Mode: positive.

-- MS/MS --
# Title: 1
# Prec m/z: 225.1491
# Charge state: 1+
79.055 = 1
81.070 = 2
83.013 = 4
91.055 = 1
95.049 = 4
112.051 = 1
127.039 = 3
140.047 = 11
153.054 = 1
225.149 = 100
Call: Likely formula C13H20O3 ([M+H]+, ion C13H21O3+). Class: Pyrans. Confidence 0.98. Eluted at 9.5 min.
Possible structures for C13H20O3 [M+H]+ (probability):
- 0.12 Violapyrone I, CCCCCCCc1cc(O)c(C)c(=O)o1
- 0.08 Violapyrone B, Cc1c(O)cc(CCCCC(C)C)oc1=O
- 0.80 something else
Peak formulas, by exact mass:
- 225.149: C13H21O3+ precursor
- 153.054: C8H9O3+ (loss of C5H12)
- 127.039: C6H7O3+ (loss of C7H14)
- 95.049: C6H7O+
- 91.055: C7H7+
- 83.013: C4H3O2+
- 81.070: C6H9+
- 79.055: C6H7+

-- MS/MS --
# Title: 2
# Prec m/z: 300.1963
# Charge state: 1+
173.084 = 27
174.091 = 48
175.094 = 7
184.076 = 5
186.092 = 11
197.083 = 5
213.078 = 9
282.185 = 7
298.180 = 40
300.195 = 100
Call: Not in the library, but it fragments like HMNQ (CCCCCCCCCc1[nH]c2ccccc2c(=O)c1C) offset by +13.9793 = +O -H2. That gives C19H25NO2 ([M+H]+). Most simply CH2 oxidized to a carbonyl, position undetermined. The link is tentative. Eluted at 9.6 min.
Peak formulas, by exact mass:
- 300.195: C19H26NO2+ precursor
- 186.092: C12H12NO+
- 184.076: C12H10NO+
- 174.091: C11H12NO+

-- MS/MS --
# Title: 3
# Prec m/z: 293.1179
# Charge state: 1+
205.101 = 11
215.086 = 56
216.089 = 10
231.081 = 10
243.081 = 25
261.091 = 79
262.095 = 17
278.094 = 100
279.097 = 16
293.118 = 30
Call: Likely formula C19H16O3 ([M+H]+, ion C19H17O3+). Class: Benzene and substituted derivatives. Confidence 1.00. Eluted at 9.6 min.
Peak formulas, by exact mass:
- 293.118: C19H17O3+ precursor
- 261.091: C18H13O2+ (loss of CH4O)
- 243.081: C18H11O+ (loss of CH6O2)
- 231.081: C17H11O+ (loss of C2H6O2)
- 215.086: C17H11+ (loss of C2H6O3)
- 205.101: C16H13+ (loss of C3H4O3)

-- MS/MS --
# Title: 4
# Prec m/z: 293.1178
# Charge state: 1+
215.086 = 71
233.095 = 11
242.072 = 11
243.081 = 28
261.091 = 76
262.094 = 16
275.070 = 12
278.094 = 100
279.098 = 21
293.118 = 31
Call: Likely formula C19H16O3 ([M+H]+, ion C19H17O3+). Class: Benzene and substituted derivatives. Confidence 1.00. Eluted at 9.6 min.
Peak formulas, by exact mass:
- 293.118: C19H17O3+ precursor
- 261.091: C18H13O2+ (loss of CH4O)
- 243.081: C18H11O+ (loss of CH6O2)
- 233.095: C17H13O+ (loss of C2H4O2)
- 215.086: C17H11+ (loss of C2H6O3)

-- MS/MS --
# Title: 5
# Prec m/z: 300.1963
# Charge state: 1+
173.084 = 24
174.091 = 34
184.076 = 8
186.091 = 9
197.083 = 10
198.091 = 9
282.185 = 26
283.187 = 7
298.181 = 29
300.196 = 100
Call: Likely formula C19H25NO2 ([M+H]+, ion C19H26NO2+). Confidence 0.97. Eluted at 9.6 min.
Possible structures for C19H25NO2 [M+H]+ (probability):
- 0.15 CCCCCCC=CCc1c(C)c(O)c2ccccc2[n+]1[O-]
- 0.06 2-[(E)-1-hydroxynon-2-enyl]-3-methyl-1H-quinolin-4-one, CCCCCCC=CC(O)c1[nH]c2ccccc2c(=O)c1C
- 0.03 CCCCCCC1OC1Cc1[nH]c2ccccc2c(=O)c1C (in silico)
- 0.03 CCCCCCCC(=O)Cc1[nH]c2ccccc2c(=O)c1C (in silico)
- 0.73 something else
Peak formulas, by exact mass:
- 300.196: C19H26NO2+ precursor
- 282.185: C19H24NO+ (loss of H2O)
- 198.091: C13H12NO+
- 186.091: C12H12NO+
- 184.076: C12H10NO+
- 174.091: C11H12NO+

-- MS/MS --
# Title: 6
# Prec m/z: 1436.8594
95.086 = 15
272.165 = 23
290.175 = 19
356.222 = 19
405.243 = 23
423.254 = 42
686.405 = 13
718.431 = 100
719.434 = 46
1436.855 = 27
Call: Not annotated. Eluted at 9.7 min.

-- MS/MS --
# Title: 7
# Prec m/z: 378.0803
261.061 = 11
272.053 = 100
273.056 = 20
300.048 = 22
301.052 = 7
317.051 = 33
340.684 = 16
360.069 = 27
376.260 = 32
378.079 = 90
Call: No annotation. Eluted at 9.7 min.

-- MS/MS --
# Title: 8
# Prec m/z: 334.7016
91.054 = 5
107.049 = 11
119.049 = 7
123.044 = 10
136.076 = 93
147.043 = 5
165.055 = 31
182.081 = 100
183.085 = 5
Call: No annotation. Eluted at 9.7 min.

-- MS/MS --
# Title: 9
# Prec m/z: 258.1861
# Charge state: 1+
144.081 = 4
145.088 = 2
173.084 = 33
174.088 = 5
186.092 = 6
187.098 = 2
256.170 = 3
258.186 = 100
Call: Neutral formula C17H23NO ([M+H]+); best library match HMHQ, SMILES CCCCCCCc1nc2ccccc2c(O)c1C. Eluted at 9.7 min.
Peak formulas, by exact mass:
- 258.186: C17H24NO+ precursor
- 186.092: C12H12NO+ (loss of C5H12)
- 144.081: C10H10N+

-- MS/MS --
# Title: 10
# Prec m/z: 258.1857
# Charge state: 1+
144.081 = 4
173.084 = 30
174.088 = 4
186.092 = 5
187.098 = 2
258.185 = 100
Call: HMHQ, C17H23NO, [M+H]+, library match (level 2). SMILES CCCCCCCc1nc2ccccc2c(O)c1C Isomers are not excluded. Eluted at 9.7 min.
Peak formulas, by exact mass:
- 258.185: C17H24NO+ precursor
- 186.092: C12H12NO+ (loss of C5H12)
- 144.081: C10H10N+

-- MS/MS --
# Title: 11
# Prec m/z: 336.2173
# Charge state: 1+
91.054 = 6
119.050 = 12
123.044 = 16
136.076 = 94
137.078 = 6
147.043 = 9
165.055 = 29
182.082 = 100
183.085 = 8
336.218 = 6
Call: [M+H]+ of C10:0 N-Acyl Tyrosine (C19H29NO4); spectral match. CCCCCCCCCC(=O)NC(Cc1ccc(O)cc1)C(=O)O Isomers are not excluded. Eluted at 9.8 min.
Peak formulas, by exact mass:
- 336.218: C19H30NO4+ precursor
- 182.082: C9H12NO3+
- 165.055: C9H9O3+
- 147.043: C9H7O2+
- 136.076: C8H10NO+ tyrosine immonium
- 123.044: C7H7O2+
- 119.050: C8H7O+
- 91.054: C7H7+ benzyl/tropylium

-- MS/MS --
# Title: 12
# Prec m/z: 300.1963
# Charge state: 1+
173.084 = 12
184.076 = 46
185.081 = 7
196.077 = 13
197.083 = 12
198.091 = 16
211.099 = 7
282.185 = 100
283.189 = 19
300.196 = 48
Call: The ion is best explained as C19H26NO2+. Eluted at 9.8 min.
Peak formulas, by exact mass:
- 300.196: C19H26NO2+ precursor
- 282.185: C19H24NO+ (loss of H2O)
- 198.091: C13H12NO+
- 184.076: C12H10NO+

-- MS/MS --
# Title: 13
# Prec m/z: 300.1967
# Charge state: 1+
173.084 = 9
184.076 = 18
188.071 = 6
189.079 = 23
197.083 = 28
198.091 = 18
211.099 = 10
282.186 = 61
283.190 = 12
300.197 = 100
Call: The ion is C19H26NO2+. Confidence 1.00. Eluted at 9.8 min.
Peak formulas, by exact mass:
- 300.197: C19H26NO2+ precursor
- 282.186: C19H24NO+ (loss of H2O)
- 198.091: C13H12NO+
- 188.071: C11H10NO2+
- 184.076: C12H10NO+

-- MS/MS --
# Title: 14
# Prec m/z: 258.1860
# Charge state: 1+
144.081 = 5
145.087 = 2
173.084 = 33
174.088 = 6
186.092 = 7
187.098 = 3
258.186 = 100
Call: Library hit: HMHQ; C17H23NO; [M+H]+; CCCCCCCc1nc2ccccc2c(O)c1C. Eluted at 9.8 min.
Peak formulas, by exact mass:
- 258.186: C17H24NO+ precursor
- 186.092: C12H12NO+ (loss of C5H12)
- 144.081: C10H10N+

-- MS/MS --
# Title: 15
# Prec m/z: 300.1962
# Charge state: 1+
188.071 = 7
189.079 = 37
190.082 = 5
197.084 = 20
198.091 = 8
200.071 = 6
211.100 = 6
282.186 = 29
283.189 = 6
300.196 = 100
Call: The ion is C19H26NO2+. Confidence 1.00. Eluted at 9.8 min.
Peak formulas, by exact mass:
- 300.196: C19H26NO2+ precursor
- 282.186: C19H24NO+ (loss of H2O)
- 200.071: C12H10NO2+
- 198.091: C13H12NO+
- 188.071: C11H10NO2+

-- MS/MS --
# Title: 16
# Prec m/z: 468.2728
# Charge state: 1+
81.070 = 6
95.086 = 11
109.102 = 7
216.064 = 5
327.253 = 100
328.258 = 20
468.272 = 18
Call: The ion is C21H43NO8P+. Confidence 0.96. Eluted at 9.8 min.
Peak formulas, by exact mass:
- 468.272: C21H43NO8P+ precursor
- 327.253: C19H35O4+
- 216.064: C5H15NO6P+
- 109.102: C8H13+
- 95.086: C7H11+
- 81.070: C6H9+

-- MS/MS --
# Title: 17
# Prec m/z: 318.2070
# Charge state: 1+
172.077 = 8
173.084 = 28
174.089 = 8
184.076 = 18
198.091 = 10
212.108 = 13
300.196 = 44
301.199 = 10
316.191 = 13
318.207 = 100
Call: Precursor ion composition C19H28NO3+; no structure assigned. Eluted at 9.8 min.
Peak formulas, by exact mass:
- 318.207: C19H28NO3+ precursor
- 300.196: C19H26NO2+ (loss of H2O)
- 172.077: C11H10NO+

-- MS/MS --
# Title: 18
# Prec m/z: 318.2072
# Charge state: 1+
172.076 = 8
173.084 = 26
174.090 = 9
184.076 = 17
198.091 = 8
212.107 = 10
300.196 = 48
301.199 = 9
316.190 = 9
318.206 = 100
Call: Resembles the [M+H]+ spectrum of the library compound (CCCCCCC=CCc1c(C)c(O)c2ccccc2[n+]1[O-], m/z 300.1958); the precursor differs by +H2O. Ion formula C19H28NO3+. The link is tentative. Eluted at 9.8 min.
Peak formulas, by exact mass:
- 318.206: C19H28NO3+ precursor
- 300.196: C19H26NO2+ (loss of H2O)
- 172.076: C11H10NO+

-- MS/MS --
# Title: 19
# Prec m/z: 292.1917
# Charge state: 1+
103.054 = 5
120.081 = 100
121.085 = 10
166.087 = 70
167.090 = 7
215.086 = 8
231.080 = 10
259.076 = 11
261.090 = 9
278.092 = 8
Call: [M+H]+ of C17H25NO3. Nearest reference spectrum Phe-C8:0, CCCCCCCC(=O)NC(Cc1ccccc1)C(=O)O; the fit is partial, so an isomer is as likely. Eluted at 9.8 min.
Peak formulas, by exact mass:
- 166.087: C9H12NO2+
- 120.081: C8H10N+
- 103.054: C8H7+

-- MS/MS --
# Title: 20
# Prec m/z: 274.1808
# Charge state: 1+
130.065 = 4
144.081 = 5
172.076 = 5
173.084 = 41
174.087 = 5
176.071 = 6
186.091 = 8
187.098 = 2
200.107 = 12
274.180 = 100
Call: Likely formula C17H23NO2 ([M+H]+, ion C17H24NO2+). Confidence 0.99. Eluted at 9.8 min.
Possible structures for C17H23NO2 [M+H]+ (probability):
- 0.13 CCCCCCCc1c(C)c(O)c2ccccc2[n+]1[O-] (in silico)
- 0.07 3-heptyl-1-hydroxy-2-methylquinolin-4-one, CCCCCCCc1c(C)n(O)c2ccccc2c1=O
- 0.06 2-n-octyl-4-hydroxyquinoline N-oxide, CCCCCCCCc1cc(O)c2ccccc2[n+]1[O-]
- 0.74 something else
Peak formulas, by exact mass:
- 274.180: C17H24NO2+ precursor
- 200.107: C13H14NO+ (loss of C4H10O)
- 186.091: C12H12NO+ (loss of C5H12O)
- 176.071: C10H10NO2+ (loss of C7H14)
- 172.076: C11H10NO+
- 144.081: C10H10N+
- 130.065: C9H8N+

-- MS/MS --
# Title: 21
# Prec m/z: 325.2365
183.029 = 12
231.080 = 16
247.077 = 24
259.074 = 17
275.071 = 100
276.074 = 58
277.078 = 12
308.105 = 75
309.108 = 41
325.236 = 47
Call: No confident match or formula. Eluted at 9.9 min.

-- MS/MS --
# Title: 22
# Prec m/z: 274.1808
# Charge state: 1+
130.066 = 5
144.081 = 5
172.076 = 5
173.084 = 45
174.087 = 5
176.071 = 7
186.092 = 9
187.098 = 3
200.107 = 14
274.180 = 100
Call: Likely formula C17H23NO2 ([M+H]+, ion C17H24NO2+). Confidence 0.99. Eluted at 9.9 min.
Possible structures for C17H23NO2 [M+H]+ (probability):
- 0.13 CCCCCCCc1c(C)c(O)c2ccccc2[n+]1[O-] (in silico)
- 0.07 3-heptyl-1-hydroxy-2-methylquinolin-4-one, CCCCCCCc1c(C)n(O)c2ccccc2c1=O
- 0.06 2-n-octyl-4-hydroxyquinoline N-oxide, CCCCCCCCc1cc(O)c2ccccc2[n+]1[O-]
- 0.74 something else
Peak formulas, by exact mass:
- 274.180: C17H24NO2+ precursor
- 200.107: C13H14NO+ (loss of C4H10O)
- 186.092: C12H12NO+ (loss of C5H12O)
- 176.071: C10H10NO2+ (loss of C7H14)
- 172.076: C11H10NO+
- 144.081: C10H10N+
- 130.066: C9H8N+

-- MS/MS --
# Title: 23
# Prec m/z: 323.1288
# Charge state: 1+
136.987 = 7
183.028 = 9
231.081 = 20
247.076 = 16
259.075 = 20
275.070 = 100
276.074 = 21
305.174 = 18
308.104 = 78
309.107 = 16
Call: Likely formula C20H18O4 ([M+H]+, ion C20H19O4+). Confidence 0.98. Eluted at 9.9 min.
Possible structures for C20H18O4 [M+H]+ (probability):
- 0.09 4''-Deoxyterphenyllin, COc1cc(-c2ccccc2)c(OC)c(O)c1-c1ccc(O)cc1
- 0.09 2,5-dimethoxy-3,6-diphenylbenzene-1,4-diol, COc1c(O)c(-c2ccccc2)c(OC)c(O)c1-c1ccccc1
- 0.07 4,6-dimethoxy-2,5-diphenylbenzene-1,3-diol, COc1c(O)c(-c2ccccc2)c(O)c(OC)c1-c1ccccc1
- 0.06 3-(4-hydroxyphenyl)-2,5-dimethoxy-6-phenylphenol, COc1cc(-c2ccc(O)cc2)c(OC)c(O)c1-c1ccccc1
- 0.69 something else
Peak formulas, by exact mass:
- 275.070: C18H11O3+ (loss of C2H8O)
- 259.075: C18H11O2+ (loss of C2H8O2)
- 247.076: C17H11O2+ (loss of C3H8O2)
- 231.081: C17H11O+ (loss of C3H8O3)

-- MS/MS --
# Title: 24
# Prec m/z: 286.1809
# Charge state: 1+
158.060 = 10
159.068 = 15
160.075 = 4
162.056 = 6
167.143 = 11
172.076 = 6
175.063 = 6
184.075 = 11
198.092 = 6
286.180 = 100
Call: C18H23NO2, [M+H]+: CCCCCC=CCc1c(C)c(O)c2ccccc2[n+]1[O-] or an isomer (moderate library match). Eluted at 9.9 min.
Peak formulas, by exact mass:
- 286.180: C18H24NO2+ precursor
- 198.092: C13H12NO+ (loss of C5H12O)
- 184.075: C12H10NO+
- 172.076: C11H10NO+
- 162.056: C9H8NO2+
- 160.075: C10H10NO+
- 158.060: C10H8NO+

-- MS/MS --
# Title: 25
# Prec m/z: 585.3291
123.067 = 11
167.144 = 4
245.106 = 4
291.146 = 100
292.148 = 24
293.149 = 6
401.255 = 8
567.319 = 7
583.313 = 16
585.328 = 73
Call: Unknown. Eluted at 9.9 min.

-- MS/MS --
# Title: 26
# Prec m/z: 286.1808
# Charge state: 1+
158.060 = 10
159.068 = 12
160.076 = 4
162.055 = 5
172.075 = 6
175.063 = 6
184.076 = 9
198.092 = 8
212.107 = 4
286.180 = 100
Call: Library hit: CCCCCC=CCc1c(C)c(O)c2ccccc2[n+]1[O-]; C18H23NO2; [M+H]+. A positional isomer or stereoisomer could give the same spectrum. Eluted at 9.9 min.
Peak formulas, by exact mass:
- 286.180: C18H24NO2+ precursor
- 212.107: C14H14NO+ (loss of C4H10O)
- 198.092: C13H12NO+ (loss of C5H12O)
- 184.076: C12H10NO+
- 172.075: C11H10NO+
- 162.055: C9H8NO2+
- 160.076: C10H10NO+
- 158.060: C10H8NO+

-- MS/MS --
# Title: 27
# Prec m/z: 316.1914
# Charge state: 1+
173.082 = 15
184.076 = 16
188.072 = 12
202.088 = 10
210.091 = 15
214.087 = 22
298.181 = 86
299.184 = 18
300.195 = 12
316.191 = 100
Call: Likely formula C19H25NO3 ([M+H]+, ion C19H26NO3+). Confidence 0.83. Eluted at 9.9 min.
Peak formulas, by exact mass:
- 316.191: C19H26NO3+ precursor
- 298.181: C19H24NO2+ (loss of H2O)
- 214.087: C13H12NO2+
- 202.088: C12H12NO2+
- 188.072: C11H10NO2+
- 184.076: C12H10NO+

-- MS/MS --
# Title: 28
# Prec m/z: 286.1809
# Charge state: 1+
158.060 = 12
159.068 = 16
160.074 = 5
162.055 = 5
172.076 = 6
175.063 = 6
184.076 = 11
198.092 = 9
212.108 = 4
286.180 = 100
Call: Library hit: c1(C)c(O)c2ccccc2[n+]([O-])c1CC=CCCCCC; C18H23NO2; [M+H]+. Eluted at 10.0 min.
Peak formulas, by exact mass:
- 286.180: C18H24NO2+ precursor
- 212.108: C14H14NO+ (loss of C4H10O)
- 198.092: C13H12NO+ (loss of C5H12O)
- 184.076: C12H10NO+
- 172.076: C11H10NO+
- 162.055: C9H8NO2+
- 158.060: C10H8NO+

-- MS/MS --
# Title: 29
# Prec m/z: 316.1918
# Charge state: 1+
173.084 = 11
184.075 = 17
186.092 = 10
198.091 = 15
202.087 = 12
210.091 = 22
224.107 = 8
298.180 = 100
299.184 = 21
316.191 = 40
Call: Likely formula C19H25NO3 ([M+H]+, ion C19H26NO3+). Confidence 0.92. Eluted at 10.0 min.
Peak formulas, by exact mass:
- 316.191: C19H26NO3+ precursor
- 298.180: C19H24NO2+ (loss of H2O)
- 202.087: C12H12NO2+
- 198.091: C13H12NO+
- 186.092: C12H12NO+
- 184.075: C12H10NO+

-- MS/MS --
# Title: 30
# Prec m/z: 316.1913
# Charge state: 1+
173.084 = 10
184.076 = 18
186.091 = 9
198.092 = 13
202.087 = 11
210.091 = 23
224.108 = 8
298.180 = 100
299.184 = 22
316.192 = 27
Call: Likely formula C19H25NO3 ([M+H]+, ion C19H26NO3+). Confidence 0.92. Eluted at 10.0 min.
Peak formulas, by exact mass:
- 316.192: C19H26NO3+ precursor
- 298.180: C19H24NO2+ (loss of H2O)
- 202.087: C12H12NO2+
- 198.092: C13H12NO+
- 186.091: C12H12NO+
- 184.076: C12H10NO+

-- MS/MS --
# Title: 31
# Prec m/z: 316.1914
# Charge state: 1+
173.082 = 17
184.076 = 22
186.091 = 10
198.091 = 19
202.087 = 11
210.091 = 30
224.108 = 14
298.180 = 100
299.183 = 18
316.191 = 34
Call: Likely formula C19H25NO3 ([M+H]+, ion C19H26NO3+). Confidence 0.92. Eluted at 10.0 min.
Peak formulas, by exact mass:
- 316.191: C19H26NO3+ precursor
- 298.180: C19H24NO2+ (loss of H2O)
- 202.087: C12H12NO2+
- 198.091: C13H12NO+
- 186.091: C12H12NO+
- 184.076: C12H10NO+

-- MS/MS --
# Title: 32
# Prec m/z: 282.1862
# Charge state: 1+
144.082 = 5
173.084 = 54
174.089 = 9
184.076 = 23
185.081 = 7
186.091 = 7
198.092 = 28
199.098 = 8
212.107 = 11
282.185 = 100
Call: Best formula C19H23NO as [M+H]+; not identified further. Eluted at 10.1 min.
Peak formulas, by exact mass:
- 282.185: C19H24NO+ precursor
- 212.107: C14H14NO+ (loss of C5H10)
- 198.092: C13H12NO+ (loss of C6H12)
- 186.091: C12H12NO+ (loss of C7H12)
- 184.076: C12H10NO+ (loss of C7H14)
- 144.082: C10H10N+

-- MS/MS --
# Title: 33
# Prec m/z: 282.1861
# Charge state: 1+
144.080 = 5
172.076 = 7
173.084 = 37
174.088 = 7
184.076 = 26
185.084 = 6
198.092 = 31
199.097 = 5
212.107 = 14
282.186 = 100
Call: C19H24NO+ fits the precursor and fragments; [M+H]+ of C19H23NO. Structure not assigned. Eluted at 10.1 min.
Peak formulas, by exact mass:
- 282.186: C19H24NO+ precursor
- 212.107: C14H14NO+ (loss of C5H10)
- 198.092: C13H12NO+ (loss of C6H12)
- 184.076: C12H10NO+ (loss of C7H14)
- 172.076: C11H10NO+
- 144.080: C10H10N+

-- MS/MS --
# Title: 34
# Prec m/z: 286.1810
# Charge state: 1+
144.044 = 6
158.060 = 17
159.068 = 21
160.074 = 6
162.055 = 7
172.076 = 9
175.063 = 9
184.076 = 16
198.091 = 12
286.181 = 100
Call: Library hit: c1(CC=CCCCCC)c(C)c(O)c2ccccc2[n+]1[O-]; C18H23NO2; [M+H]+. Eluted at 10.2 min.
Peak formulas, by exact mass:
- 286.181: C18H24NO2+ precursor
- 198.091: C13H12NO+ (loss of C5H12O)
- 184.076: C12H10NO+
- 172.076: C11H10NO+
- 162.055: C9H8NO2+
- 158.060: C10H8NO+
- 144.044: C9H6NO+

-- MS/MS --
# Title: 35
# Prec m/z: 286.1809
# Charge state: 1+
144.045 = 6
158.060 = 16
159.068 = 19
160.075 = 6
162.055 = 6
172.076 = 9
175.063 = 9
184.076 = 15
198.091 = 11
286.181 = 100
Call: Level 2: C18H23NO2 | [M+H]+ | CCCCCC=CCc1c(C)c(O)c2ccccc2[n+]1[O-]. Eluted at 10.2 min.
Peak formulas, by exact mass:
- 286.181: C18H24NO2+ precursor
- 198.091: C13H12NO+ (loss of C5H12O)
- 184.076: C12H10NO+
- 172.076: C11H10NO+
- 162.055: C9H8NO2+
- 160.075: C10H10NO+
- 158.060: C10H8NO+
- 144.045: C9H6NO+

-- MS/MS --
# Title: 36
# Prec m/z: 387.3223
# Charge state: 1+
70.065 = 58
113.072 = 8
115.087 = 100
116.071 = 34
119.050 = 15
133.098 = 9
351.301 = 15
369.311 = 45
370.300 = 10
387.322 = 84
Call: C21H42N2O4, [M+H]+: 3-hydroxyhexadecanoyl ornithine or an isomer (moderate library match). CCCCCCCCCCCCCC(O)CC(=O)NC(CCCN)C(=O)O Chain, branch and double-bond positions are not determined. Eluted at 10.2 min.
Peak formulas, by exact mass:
- 387.322: C21H43N2O4+ precursor
- 369.311: C21H41N2O3+ (loss of H2O)
- 351.301: C21H39N2O2+ (loss of 2 H2O)
- 133.098: C5H13N2O2+
- 116.071: C5H10NO2+
- 115.087: C5H11N2O+
- 113.072: C5H9N2O+
- 70.065: C4H8N+

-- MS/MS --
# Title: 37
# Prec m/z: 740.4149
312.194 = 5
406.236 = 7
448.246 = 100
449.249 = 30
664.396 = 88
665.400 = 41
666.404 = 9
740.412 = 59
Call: No annotation. Eluted at 10.3 min.

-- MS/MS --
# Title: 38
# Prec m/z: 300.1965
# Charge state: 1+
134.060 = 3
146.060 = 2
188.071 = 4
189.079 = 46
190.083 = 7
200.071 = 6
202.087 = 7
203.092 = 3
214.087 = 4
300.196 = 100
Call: Likely formula C19H25NO2 ([M+H]+, ion C19H26NO2+). Confidence 0.99. Eluted at 10.3 min.
Possible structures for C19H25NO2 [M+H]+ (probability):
- 0.30 1-hydroxy-3-methyl-2-[(E)-non-2-enyl]quinolin-4-one, CCCCCCC=CCc1c(C)c(=O)c2ccccc2n1O
- 0.06 CCCCCCC=CCc1[nH]c2cccc(O)c2c(=O)c1C (in silico)
- 0.64 something else
Peak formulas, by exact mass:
- 300.196: C19H26NO2+ precursor
- 214.087: C13H12NO2+ (loss of C6H14)
- 202.087: C12H12NO2+ (loss of C7H14)
- 200.071: C12H10NO2+
- 188.071: C11H10NO2+
- 146.060: C9H8NO+
- 134.060: C8H8NO+

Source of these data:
Organism or sample type: Burkholderia
Acquired on: impact
Sample: medium: LB; extract: ethyl acetate; strain: Burkholderia multivorans CF-1; time: 24 h
Project: Burkholderia trimethoprim LB
